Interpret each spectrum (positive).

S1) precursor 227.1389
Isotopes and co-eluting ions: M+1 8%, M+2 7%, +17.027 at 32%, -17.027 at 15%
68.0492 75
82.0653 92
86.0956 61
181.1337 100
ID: Likely formula C11H18N2O3 ([M+H]+, ion C11H19N2O3+). Class: Carboxylic acids and derivatives. Observed at 1003 s. CE 50.
Possible structures for C11H18N2O3 [M+H]+ (probability): 2-(2-aminopent-4-ynoylamino)-3-methylpentanoic acid, C#CCC(N)C(=O)NC(C(=O)O)C(C)CC (in silico) 0.10 | other 0.90
Peak assignments: 68.0492 C4H6N+ | 82.0653 C5H8N+ | 86.0956 C5H12N+ | 181.1337 C10H17N2O+ (CH2O2 lost)

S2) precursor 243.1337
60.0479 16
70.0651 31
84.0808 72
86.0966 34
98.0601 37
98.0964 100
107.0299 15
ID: Ion formula C11H19N2O4+; adduct and structure open. Observed at 1004 s. CE 50.
Peak assignments: 70.0651 C4H8N+ | 84.0808 C5H10N+ | 86.0966 C5H12N+ | 98.0601 C5H8NO+ | 98.0964 C6H12N+

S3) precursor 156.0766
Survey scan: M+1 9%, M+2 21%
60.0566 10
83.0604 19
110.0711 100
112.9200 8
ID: Ion formula C6H10N3O2+; adduct and structure open. Class: Carboxylic acids and derivatives. Possibly formed in the source. Observed at 1004 s. CE 50.
Peak assignments: 83.0604 C4H7N2+ (C2H3NO2 lost) | 110.0711 C5H8N3+ (CH2O2 lost)

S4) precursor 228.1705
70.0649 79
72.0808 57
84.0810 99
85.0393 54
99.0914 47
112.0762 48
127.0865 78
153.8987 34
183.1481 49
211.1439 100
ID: Ion formula C11H22N3O2+; adduct and structure open. Observed at 1004 s. CE 50.
Peak assignments: 70.0649 C4H8N+ | 72.0808 C4H10N+ | 84.0810 C5H10N+ | 85.0393 C3H5N2O+ | 99.0914 C5H11N2+ | 112.0762 C6H10NO+ | 127.0865 C6H11N2O+ | 183.1481 C10H19N2O+ (CH3NO lost) | 211.1439 C11H19N2O2+ (NH3 lost)

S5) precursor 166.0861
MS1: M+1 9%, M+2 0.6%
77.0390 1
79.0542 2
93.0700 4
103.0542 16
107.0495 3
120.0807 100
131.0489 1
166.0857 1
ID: Phenylalanine, C9H11NO2, [M+H]+, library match (level 2). SMILES NC(Cc1ccccc1)C(=O)O. Compound class: Organic acids and derivatives / Carboxylic acids and derivatives. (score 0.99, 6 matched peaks). Observed at 1005 s. CE 50.
Peak assignments: 79.0542 C6H7+ (C3H5NO2 lost) | 93.0700 C7H9+ (C2H3NO2 lost) | 103.0542 C8H7+ (CH5NO2 lost) | 107.0495 C7H7O+ (C2H5NO lost) | 120.0807 C8H10N+ (CH2O2 lost) | 131.0489 C9H7O+ (H2O + NH3 lost) | 166.0857 C9H12NO2+ (precursor)

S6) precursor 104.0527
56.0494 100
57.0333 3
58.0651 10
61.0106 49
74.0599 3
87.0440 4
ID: Ion formula C4H10NS+; adduct and structure open. Possibly formed in the source. Observed at 1005 s. CE 50.
Peak assignments: 56.0494 C3H6N+ (CH4S lost) | 58.0651 C3H8N+ (CH2S lost) | 61.0106 C2H5S+ (C2H5N lost)

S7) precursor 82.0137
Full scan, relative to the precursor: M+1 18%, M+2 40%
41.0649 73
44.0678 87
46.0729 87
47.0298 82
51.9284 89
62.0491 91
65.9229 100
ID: Unassigned. Observed at 1005 s. CE 50.

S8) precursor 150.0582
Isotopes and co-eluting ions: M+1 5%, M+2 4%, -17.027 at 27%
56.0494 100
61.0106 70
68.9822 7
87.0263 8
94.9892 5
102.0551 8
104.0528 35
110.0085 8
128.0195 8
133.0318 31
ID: Methionine, C5H11NO2S, [M+H]+, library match (level 2). SMILES CSCCC(N)C(=O)O. (Carboxylic acids and derivatives). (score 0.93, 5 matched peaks). Observed at 1006 s. CE 50.
Peak assignments: 56.0494 C3H6N+ (C2H6O2S lost) | 61.0106 C2H5S+ (C3H7NO2 lost) | 102.0551 C4H8NO2+ (CH4S lost) | 104.0528 C4H10NS+ (CH2O2 lost) | 133.0318 C5H9O2S+ (NH3 lost)

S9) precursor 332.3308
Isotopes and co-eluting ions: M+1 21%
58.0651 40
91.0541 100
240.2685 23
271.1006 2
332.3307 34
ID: Benzyl-dimethyl-tetradecylammonium, CCCCCCCCCCCCCC[N+](C)(C)Cc1ccccc1 or a close isomer (C23H42N, [M]+). Class: Benzene and substituted derivatives. Observed at 1006 s. CE 50.
Possible structures for C23H42N [M]+ (probability): Benzyl-dimethyl-tetradecylammonium, CCCCCCCCCCCCCC[N+](C)(C)Cc1ccccc1 0.96 | other 0.04
Peak assignments: 58.0651 C3H8N+ | 91.0541 C7H7+ | 240.2685 C16H34N+ (C7H8 lost) | 332.3307 C23H42N+ (precursor)

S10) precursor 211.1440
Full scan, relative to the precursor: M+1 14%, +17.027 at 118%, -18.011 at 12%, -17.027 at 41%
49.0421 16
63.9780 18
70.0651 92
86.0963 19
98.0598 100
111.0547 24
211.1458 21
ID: Ion formula C11H19N2O2+; adduct and structure open. Class: Carboxylic acids and derivatives. Observed at 1006 s. CE 50.
Peak assignments: 70.0651 C4H8N+ | 86.0963 C5H12N+ | 98.0598 C5H8NO+ | 111.0547 C5H7N2O+ | 211.1458 C11H19N2O2+ (precursor)

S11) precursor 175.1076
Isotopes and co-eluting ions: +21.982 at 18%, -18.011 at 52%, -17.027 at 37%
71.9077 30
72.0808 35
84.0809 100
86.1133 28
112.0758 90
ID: Likely formula C7H14N2O3 ([M+H]+, ion C7H15N2O3+). Class: Carboxylic acids and derivatives. Observed at 1006 s. CE 50.
Possible structures for C7H14N2O3 [M+H]+ (probability): N-epsilon-Formyl-L-lysine, NC(CCCCNC=O)C(=O)O 0.46 | other 0.54
Peak assignments: 72.0808 C4H10N+ | 84.0809 C5H10N+ (C2H5NO3 lost) | 112.0758 C6H10NO+ (CH5NO2 lost)

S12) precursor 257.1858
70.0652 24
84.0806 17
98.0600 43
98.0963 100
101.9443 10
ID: Ion formula C13H25N2O3+; adduct and structure open. Observed at 1006 s. CE 50.
Peak assignments: 70.0652 C4H8N+ | 84.0806 C5H10N+ | 98.0600 C5H8NO+ | 98.0963 C6H12N+

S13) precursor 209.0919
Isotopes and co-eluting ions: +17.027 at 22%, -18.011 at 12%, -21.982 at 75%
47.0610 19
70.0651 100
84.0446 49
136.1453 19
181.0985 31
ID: Ion formula C10H13N2O3+; adduct and structure open. Class: Carboxylic acids and derivatives. Observed at 1006 s. CE 50.
Possible structures for C10H14N2O4 [M+H-H2O]+ (probability): PyroGlu-Pro, O=C1CCC(C(=O)N2CCCC2C(=O)O)N1 0.16 | other 0.84
Peak assignments: 70.0651 C4H8N+ | 84.0446 C4H6NO+

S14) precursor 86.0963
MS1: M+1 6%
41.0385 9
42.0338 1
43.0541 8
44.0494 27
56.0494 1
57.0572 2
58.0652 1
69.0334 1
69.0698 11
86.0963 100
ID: Ion formula C5H12N+; adduct and structure open. Possibly formed in the source. Observed at 1007 s. CE 50.
Peak assignments: 41.0385 C3H5+ (C2H7N lost) | 43.0541 C3H7+ (C2H5N lost) | 44.0494 C2H6N+ (C3H6 lost) | 69.0698 C5H9+ (NH3 lost) | 86.0963 C5H12N+ (precursor)

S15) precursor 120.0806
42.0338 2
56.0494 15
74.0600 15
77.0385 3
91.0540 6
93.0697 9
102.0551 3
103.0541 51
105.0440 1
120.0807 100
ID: Ion formula C8H10N+; adduct and structure open. Possibly formed in the source. Observed at 1007 s. CE 50.
Peak assignments: 56.0494 C3H6N+ (C5H4 lost) | 77.0385 C6H5+ (C2H5N lost) | 91.0540 C7H7+ (CH3N lost) | 93.0697 C7H9+ (HCN lost) | 103.0541 C8H7+ (NH3 lost) | 120.0807 C8H10N+ (precursor)

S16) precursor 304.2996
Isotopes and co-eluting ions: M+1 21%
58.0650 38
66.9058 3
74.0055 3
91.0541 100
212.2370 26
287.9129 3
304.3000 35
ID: Ion formula C21H38N+; adduct and structure open. Class: Benzene and substituted derivatives. Observed at 1007 s. CE 50.
Peak assignments: 58.0650 C3H8N+ | 91.0541 C7H7+ | 212.2370 C14H30N+ (C7H8 lost) | 304.3000 C21H38N+ (precursor)

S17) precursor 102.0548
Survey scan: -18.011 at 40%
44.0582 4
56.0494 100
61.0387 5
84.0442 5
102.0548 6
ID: Ion formula C4H8NO2+; adduct and structure open. Class: Carboxylic acids and derivatives. Possibly formed in the source. Observed at 1007 s. CE 50.
Peak assignments: 56.0494 C3H6N+ (CH2O2 lost) | 84.0442 C4H6NO+ (H2O lost) | 102.0548 C4H8NO2+ (precursor)

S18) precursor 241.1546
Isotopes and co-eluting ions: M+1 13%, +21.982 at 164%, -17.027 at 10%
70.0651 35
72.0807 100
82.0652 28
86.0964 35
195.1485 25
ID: Ion formula C12H21N2O3+; adduct and structure open. Class: Carboxylic acids and derivatives. Observed at 1007 s. CE 50.
Peak assignments: 70.0651 C4H8N+ | 72.0807 C4H10N+ | 82.0652 C5H8N+ | 86.0964 C5H12N+ | 195.1485 C11H19N2O+ (CH2O2 lost)

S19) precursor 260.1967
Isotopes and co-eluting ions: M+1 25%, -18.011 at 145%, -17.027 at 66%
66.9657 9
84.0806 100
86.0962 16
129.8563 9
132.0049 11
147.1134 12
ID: Likely formula C12H25N3O3 ([M+H]+, ion C12H26N3O3+). Class: Carboxylic acids and derivatives. Observed at 1007 s. CE 50.
Possible structures for C12H25N3O3 [M+H]+ (probability): leucyllysine, CC(C)CC(N)C(=O)NC(CCCCN)C(=O)O 0.04 | H-Lys-Leu-OH, CC(C)CC(NC(=O)C(N)CCCCN)C(=O)O 0.03 | Lysyl-Isoleucine, CCC(C)C(NC(=O)C(N)CCCCN)C(=O)O 0.03 | other 0.90
Peak assignments: 84.0806 C5H10N+ | 86.0962 C5H12N+ | 147.1134 C6H15N2O2+

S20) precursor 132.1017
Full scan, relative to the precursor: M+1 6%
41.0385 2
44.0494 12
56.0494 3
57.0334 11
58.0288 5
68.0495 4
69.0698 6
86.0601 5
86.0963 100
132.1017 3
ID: Level 3: C6H13NO2 | [M+H]+ | Leucine or isomer | CC(C)CC(N)C(=O)O The spectrum does not separate it from Norleucine (CCCCC(N)C(=O)O). Compound class: Carboxylic acids and derivatives. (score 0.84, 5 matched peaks). Observed at 1007 s. CE 50.
Peak assignments: 41.0385 C3H5+ (C3H9NO2 lost) | 44.0494 C2H6N+ (C4H8O2 lost) | 69.0698 C5H9+ (CH5NO2 lost) | 86.0963 C5H12N+ (CH2O2 lost) | 132.1017 C6H14NO2+ (precursor)

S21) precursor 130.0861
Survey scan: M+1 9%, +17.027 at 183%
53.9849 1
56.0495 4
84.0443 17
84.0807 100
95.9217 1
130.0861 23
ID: Likely formula C6H11NO2 ([M+H]+, ion C6H12NO2+). Class: Carboxylic acids and derivatives. Observed at 1008 s. CE 50.
Possible structures for C6H11NO2 [M+H]+ (probability): Pipecolic acid, O=C(O)C1CCCCN1 0.35 | other 0.65
Peak assignments: 56.0495 C3H6N+ (C3H6O2 lost) | 84.0443 C4H6NO+ (C2H6O lost) | 84.0807 C5H10N+ (CH2O2 lost) | 130.0861 C6H12NO2+ (precursor)

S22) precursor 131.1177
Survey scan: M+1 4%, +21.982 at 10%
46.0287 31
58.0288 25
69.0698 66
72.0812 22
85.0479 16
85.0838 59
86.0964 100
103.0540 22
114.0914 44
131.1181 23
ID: Likely formula C6H14N2O ([M+H]+, ion C6H15N2O+). Class: Carboxylic acids and derivatives. Observed at 1008 s. CE 50.
Possible structures for C6H14N2O [M+H]+ (probability): N-(5-aminopentyl)formamide, NCCCCCNC=O 0.45 | other 0.55
Peak assignments: 46.0287 CH4NO+ (C5H11N lost) | 58.0288 C2H4NO+ (C4H11N lost) | 69.0698 C5H9+ (CH6N2O lost) | 72.0812 C4H10N+ (C2H5NO lost) | 86.0964 C5H12N+ (CH3NO lost) | 114.0914 C6H12NO+ (NH3 lost) | 131.1181 C6H15N2O+ (precursor)

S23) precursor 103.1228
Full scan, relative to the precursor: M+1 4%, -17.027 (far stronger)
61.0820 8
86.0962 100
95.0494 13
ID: Likely formula C5H14N2 ([M+H]+, ion C5H15N2+). Class: Organonitrogen compounds. Observed at 1008 s. CE 50.
Possible structures for C5H14N2 [M+H]+ (probability): Dimethylaminopropylamine, CN(C)CCCN 0.30 | Cadaverine, NCCCCCN 0.06 | N-Isopropylethylenediamine, CC(C)NCCN 0.04 | other 0.60
Peak assignments: 86.0962 C5H12N+ (NH3 lost)

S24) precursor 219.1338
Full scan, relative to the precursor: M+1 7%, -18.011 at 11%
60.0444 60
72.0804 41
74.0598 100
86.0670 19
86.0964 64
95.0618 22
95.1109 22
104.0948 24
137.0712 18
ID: Ion formula C9H19N2O4+; adduct and structure open. Class: Carboxylic acids and derivatives. Observed at 1009 s. CE 50.
Peak assignments: 60.0444 C2H6NO+ | 72.0804 C4H10N+ | 74.0598 C3H8NO+ | 86.0964 C5H12N+ | 137.0712 C7H9N2O+ (C2H10O3 lost)

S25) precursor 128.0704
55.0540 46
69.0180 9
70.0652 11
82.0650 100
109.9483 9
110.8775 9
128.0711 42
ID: Ion formula C6H10NO2+; adduct and structure open. Observed at 1009 s. CE 50.
Peak assignments: 55.0540 C4H7+ (C2H3NO2 lost) | 70.0652 C4H8N+ (C2H2O2 lost) | 82.0650 C5H8N+ (CH2O2 lost) | 128.0711 C6H10NO2+ (precursor)

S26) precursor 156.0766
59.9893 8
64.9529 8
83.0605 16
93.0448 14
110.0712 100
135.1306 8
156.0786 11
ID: Ion formula C6H10N3O2+; adduct and structure open. Class: Carboxylic acids and derivatives. Possibly formed in the source. Observed at 1009 s. CE 50.
Peak assignments: 83.0605 C4H7N2+ (C2H3NO2 lost) | 93.0448 C5H5N2+ (CH5NO2 lost) | 110.0712 C5H8N3+ (CH2O2 lost)

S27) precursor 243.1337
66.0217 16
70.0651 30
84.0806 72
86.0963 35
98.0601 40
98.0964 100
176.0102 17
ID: Ion formula C11H19N2O4+; adduct and structure open. Observed at 1009 s. CE 50.
Peak assignments: 66.0217 C3H2N2+• | 70.0651 C4H8N+ | 84.0806 C5H10N+ | 86.0963 C5H12N+ | 98.0601 C5H8NO+ | 98.0964 C6H12N+

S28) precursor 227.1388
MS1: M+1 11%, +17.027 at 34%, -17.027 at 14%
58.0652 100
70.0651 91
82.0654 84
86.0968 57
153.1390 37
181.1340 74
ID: Likely formula C11H18N2O3 ([M+H]+, ion C11H19N2O3+). Class: Carboxylic acids and derivatives. Observed at 1009 s. CE 50.
Possible structures for C11H18N2O3 [M+H]+ (probability): cyclo(L-Leu-L-4-Hyp), CC(C)CC1NC(=O)C2CC(O)CN2C1=O 0.12 | CC(C)CC1NC(=O)C2C(O)CCN2C1=O 0.10 | CCC(C)C1NC(=O)C2C(O)CCN2C1=O 0.07 | CCC(C)C1NC(=O)C2CCC(O)N2C1=O 0.04 | Staphyloamide A, CCC(C)C1NC(=O)C2(O)CCCN2C1=O 0.04 | other 0.63
Peak assignments: 58.0652 C3H8N+ | 70.0651 C4H8N+ | 82.0654 C5H8N+ | 86.0968 C5H12N+ | 153.1390 C9H17N2+ (C2H2O3 lost) | 181.1340 C10H17N2O+ (CH2O2 lost)

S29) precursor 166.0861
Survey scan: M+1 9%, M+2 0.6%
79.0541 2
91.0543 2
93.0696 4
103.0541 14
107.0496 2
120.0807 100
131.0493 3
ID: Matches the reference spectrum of Phenylalanine. Formula C9H11NO2, ion [M+H]+, structure NC(Cc1ccccc1)C(=O)O. Class: Organic acids and derivatives / Carboxylic acids and derivatives. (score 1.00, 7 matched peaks). Observed at 1009 s. CE 50.
Peak assignments: 79.0541 C6H7+ (C3H5NO2 lost) | 91.0543 C7H7+ (C2H5NO2 lost) | 93.0696 C7H9+ (C2H3NO2 lost) | 103.0541 C8H7+ (CH5NO2 lost) | 107.0496 C7H7O+ (C2H5NO lost) | 120.0807 C8H10N+ (CH2O2 lost) | 131.0493 C9H7O+ (H2O + NH3 lost)

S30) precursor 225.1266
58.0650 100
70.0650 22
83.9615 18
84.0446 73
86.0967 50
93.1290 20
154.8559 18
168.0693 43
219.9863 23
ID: Ion formula C8H21N2O3S+; adduct and structure open. Class: Organic sulfonic acids and derivatives. Observed at 1010 s. CE 50.
Possible structures for C8H21N2O3S [M]+ (probability): 3-aminopropyl-dimethyl-(3-sulfopropyl)azanium, C[N+](C)(CCCN)CCCS(=O)(=O)O 0.30 | other 0.70
Peak assignments: 58.0650 C3H8N+ | 70.0650 C4H8N+ | 84.0446 C4H6NO+ | 86.0967 C5H12N+ | 168.0693 C5H14NO3S+ (C3H7N lost)

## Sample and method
Mass spectrometer: Thermo Orbitrap Exploris 240
Run type: pooled QC
Run details: material: Bacterial cells
Project: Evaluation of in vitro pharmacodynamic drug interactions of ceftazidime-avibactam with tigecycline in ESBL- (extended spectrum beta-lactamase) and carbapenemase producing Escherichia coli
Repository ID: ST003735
